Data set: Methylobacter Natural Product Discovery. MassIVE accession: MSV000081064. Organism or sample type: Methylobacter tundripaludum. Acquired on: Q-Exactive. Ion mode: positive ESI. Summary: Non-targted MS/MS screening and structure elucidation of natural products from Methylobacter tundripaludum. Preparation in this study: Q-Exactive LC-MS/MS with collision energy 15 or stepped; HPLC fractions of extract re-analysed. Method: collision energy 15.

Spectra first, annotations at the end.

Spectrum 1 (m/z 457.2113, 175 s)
144.8202 1
223.0113 1
243.0906 12 <C17H11N2+>
261.1010 6 <C17H13N2O+>
271.0852 30 <C15H13NO4+•>
289.0958 19 <C18H13N2O2+>
311.1161 2
312.1116 1
337.1688 4
355.1798 7 <C24H23N2O+>
364.7474 1
375.1850 7 <C27H23N2+>
393.1955 42 <C27H25N2O+>
411.2060 100 <C27H27N2O2+>
416.1824 8
416.2018 2
425.1227 2
427.2066 9
427.2437 2
448.6941 2
457.2064 9
457.2181 5
Spectrum 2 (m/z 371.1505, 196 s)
118.0652 1
130.0652 29 <C9H8N+>
132.0808 1
226.0977 1
240.0769 5 <C13H10N3O2+>
242.0925 32 <C13H12N3O2+>
254.0923 5 <C14H12N3O2+>
278.0921 1
299.1174 2 <C20H15N2O+>
326.1287 3 <C21H16N3O+>
354.1242 2 <C22H16N3O2+>
371.1506 100 <C22H19N4O2+ (precursor)>
Spectrum 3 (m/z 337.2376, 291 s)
99.0806 8 <C6H11O+>
109.0650 2 <C7H9O+>
151.1121 5 <C10H15O+>
153.1277 1 <C10H17O+>
165.1278 2 <C11H17O+>
167.1070 3 <C10H15O2+>
168.1387 1
169.1226 16 <C10H17O2+>
191.1434 1 <C13H19O+>
193.1591 4 <C13H21O+>
203.1434 1 <C14H19O+>
209.1540 1 <C13H21O2+>
221.1542 9 <C14H21O2+>
239.1645 3 <C14H23O3+>
273.2213 1 <C19H29O+>
289.2157 2 <C19H29O2+>
291.2319 1 <C19H31O2+>
301.2162 2 <C20H29O2+>
305.2108 1 <C19H29O3+>
307.2268 4 <C19H31O3+>
319.2271 21 <C20H31O3+>
337.2367 100 <C20H33O4+ (precursor)>
Spectrum 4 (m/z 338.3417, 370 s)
81.0702 1 <C6H9+>
83.0858 1 <C6H11+>
95.0857 1 <C7H11+>
97.1014 2 <C7H13+>
109.1014 1 <C8H13+>
111.1170 1 <C8H15+>
114.0916 1 <C6H12NO+>
121.1015 1 <C9H13+>
128.1072 1 <C7H14NO+>
135.1171 1 <C10H15+>
142.1229 1 <C8H16NO+>
149.1327 1 <C11H17+>
156.1387 1 <C9H18NO+>
163.1484 1 <C12H19+>
170.1541 1 <C10H20NO+>
198.1854 1 <C12H24NO+>
212.2013 1 <C13H26NO+>
226.2168 1 <C14H28NO+>
282.2790 1 <C18H36NO+>
303.3045 7 <C22H39+>
321.3155 12 <C22H41O+>
338.3420 100 <C22H44NO+ (precursor)>

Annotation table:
1 (457.2113): Formula C28H28N2O4 ([M+H]+), rings plus double bonds: 16. No structure assigned.
2 (371.1505): Likely formula C22H18N4O2 ([M+H]+, ion C22H19N4O2+). Likely class: Indoles and derivatives.
Possible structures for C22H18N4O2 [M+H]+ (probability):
- OC1=NC(Cc2c[nH]c3ccccc23)C(O)=NC1=Cc1c[nH]c2ccccc12 (in silico), p=0.13
- Scequinadoline J, CC=C1NC(=O)C(Cc2c[nH]c3ccccc23)n2c1nc1ccccc1c2=O, p=0.03
- O=C1NC(Cc2cc3ccccc3[nH]2)C(=O)NC1=Cc1c[nH]c2ccccc12 (in silico), p=0.03
- something else, p=0.81
3 (337.2376): The ion is C20H33O4+.
4 (338.3417): [M+H]+ of C22H43NO. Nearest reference: FA 22:1 amide; the fit is partial. The chain is known only by its carbons and double bonds. Class: fatty acid amide.
